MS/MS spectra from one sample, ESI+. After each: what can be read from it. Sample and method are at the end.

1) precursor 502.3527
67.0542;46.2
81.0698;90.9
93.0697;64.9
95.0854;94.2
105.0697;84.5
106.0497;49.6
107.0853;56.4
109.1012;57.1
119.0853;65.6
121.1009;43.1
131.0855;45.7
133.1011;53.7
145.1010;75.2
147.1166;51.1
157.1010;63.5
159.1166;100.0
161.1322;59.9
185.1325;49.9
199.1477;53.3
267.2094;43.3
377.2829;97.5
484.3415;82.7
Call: Ion formula C30H48NO5+; adduct and structure open. Confidence 0.96. RT = 5.8 min.
Peak assignments: 67.0542 C5H7+ | 81.0698 C6H9+ | 93.0697 C7H9+ | 95.0854 C7H11+ | 105.0697 C8H9+ | 106.0497 C3H8NO3+ | 107.0853 C8H11+ | 109.1012 C8H13+ | 119.0853 C9H11+ | 121.1009 C9H13+ | 131.0855 C10H11+ | 133.1011 C10H13+ | 145.1010 C11H13+ | 147.1166 C11H15+ | 157.1010 C12H13+ | 159.1166 C12H15+ | 161.1322 C12H17+ | 185.1325 C14H17+ | 199.1477 C15H19+ | 267.2094 C20H27+ | 377.2829 C27H37O+ (C3H11NO4 lost) | 484.3415 C30H46NO4+ (H2O lost)

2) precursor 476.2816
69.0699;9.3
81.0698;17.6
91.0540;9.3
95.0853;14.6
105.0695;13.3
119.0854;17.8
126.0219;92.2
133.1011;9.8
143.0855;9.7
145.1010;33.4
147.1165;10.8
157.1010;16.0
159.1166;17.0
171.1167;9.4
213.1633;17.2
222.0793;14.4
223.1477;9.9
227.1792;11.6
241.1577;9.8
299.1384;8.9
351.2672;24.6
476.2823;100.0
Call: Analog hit: (((7a,12b)-7,12-dihydroxy-24-oxocholan-24-yl)amino)ethanesulfonic acid | CC(CCC(=O)NCCS(=O)(=O)O)C1CCC2C3C(O)CC4CCCCC4(C)C3CC(O)C12C | [M+H-2H2O]+ | delta +12.0000 | +C. 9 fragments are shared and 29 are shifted. That gives C27H42NO4S+. The scaffold is a hypothesis. RT = 5.9 min.
Peak assignments: 69.0699 C5H9+ | 81.0698 C6H9+ | 91.0540 C7H7+ | 95.0853 C7H11+ | 105.0695 C8H9+ | 119.0854 C9H11+ | 126.0219 C2H8NO3S+ | 133.1011 C10H13+ | 143.0855 C11H11+ | 145.1010 C11H13+ | 147.1165 C11H15+ | 157.1010 C12H13+ | 159.1166 C12H15+ | 171.1167 C13H15+ | 213.1633 C16H21+ | 223.1477 C17H19+ | 227.1792 C17H23+ | 241.1577 C17H21O+ | 351.2672 C25H35O+ (C2H7NO3S lost) | 476.2823 C27H42NO4S+ (precursor)

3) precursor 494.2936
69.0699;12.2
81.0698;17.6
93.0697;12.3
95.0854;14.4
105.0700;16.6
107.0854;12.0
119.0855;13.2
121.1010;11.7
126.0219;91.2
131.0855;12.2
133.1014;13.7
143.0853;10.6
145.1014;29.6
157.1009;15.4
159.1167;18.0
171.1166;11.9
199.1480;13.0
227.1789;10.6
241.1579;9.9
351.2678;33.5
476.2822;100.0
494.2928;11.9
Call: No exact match. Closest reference: (((3a,4b,7a)-3,4,7-trihydroxy-24-oxocholan-24-yl)amino)ethanesulfonic acid, CC(CCC(=O)NCCS(=O)(=O)O)C1CCC2C3C(O)CC4C(O)C(O)CCC4(C)C3CCC12C ([M+H-2H2O]+ 480.2778), shifted by +14.0157 (+CH2). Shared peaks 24, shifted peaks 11. Ion formula C27H44NO5S+. The link is tentative. RT = 5.9 min.
Peak assignments: 69.0699 C5H9+ | 81.0698 C6H9+ | 93.0697 C7H9+ | 95.0854 C7H11+ | 105.0700 C8H9+ | 107.0854 C8H11+ | 119.0855 C9H11+ | 121.1010 C9H13+ | 126.0219 C2H8NO3S+ | 131.0855 C10H11+ | 133.1014 C10H13+ | 143.0853 C11H11+ | 145.1014 C11H13+ | 157.1009 C12H13+ | 159.1167 C12H15+ | 171.1166 C13H15+ | 199.1480 C15H19+ | 227.1789 C17H23+ | 351.2678 C25H35O+ (C2H9NO4S lost) | 494.2928 C27H44NO5S+ (precursor)

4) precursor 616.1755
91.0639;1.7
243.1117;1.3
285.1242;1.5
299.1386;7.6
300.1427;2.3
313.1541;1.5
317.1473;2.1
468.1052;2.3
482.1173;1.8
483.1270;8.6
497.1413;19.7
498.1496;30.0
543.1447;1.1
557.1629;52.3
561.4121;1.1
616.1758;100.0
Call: No annotation. RT = 6.2 min

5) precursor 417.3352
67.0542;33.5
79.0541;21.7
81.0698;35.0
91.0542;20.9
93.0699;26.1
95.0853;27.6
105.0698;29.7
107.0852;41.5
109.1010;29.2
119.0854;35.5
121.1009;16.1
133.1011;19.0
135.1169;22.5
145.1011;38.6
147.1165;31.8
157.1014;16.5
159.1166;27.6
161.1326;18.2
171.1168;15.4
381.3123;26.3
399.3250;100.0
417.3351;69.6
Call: Ion formula C27H45O3+; adduct and structure open. Confidence 1.00. RT = 6.3 min.
Peak assignments: 67.0542 C5H7+ | 79.0541 C6H7+ | 81.0698 C6H9+ | 91.0542 C7H7+ | 93.0699 C7H9+ | 95.0853 C7H11+ | 105.0698 C8H9+ | 107.0852 C8H11+ | 109.1010 C8H13+ | 119.0854 C9H11+ | 121.1009 C9H13+ | 133.1011 C10H13+ | 135.1169 C10H15+ | 145.1011 C11H13+ | 147.1165 C11H15+ | 157.1014 C12H13+ | 159.1166 C12H15+ | 161.1326 C12H17+ | 171.1168 C13H15+ | 399.3250 C27H43O2+ (H2O lost) | 417.3351 C27H45O3+ (precursor)

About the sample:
Species: Mus musculus
Instrument: Q Exactive
Study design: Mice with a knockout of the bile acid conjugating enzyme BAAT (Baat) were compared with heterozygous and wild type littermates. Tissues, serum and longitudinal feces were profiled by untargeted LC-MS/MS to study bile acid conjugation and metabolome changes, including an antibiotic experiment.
Sample: material: gallbladder; extract: 70% methanol
Study: BAAT knockout mouse metabolome
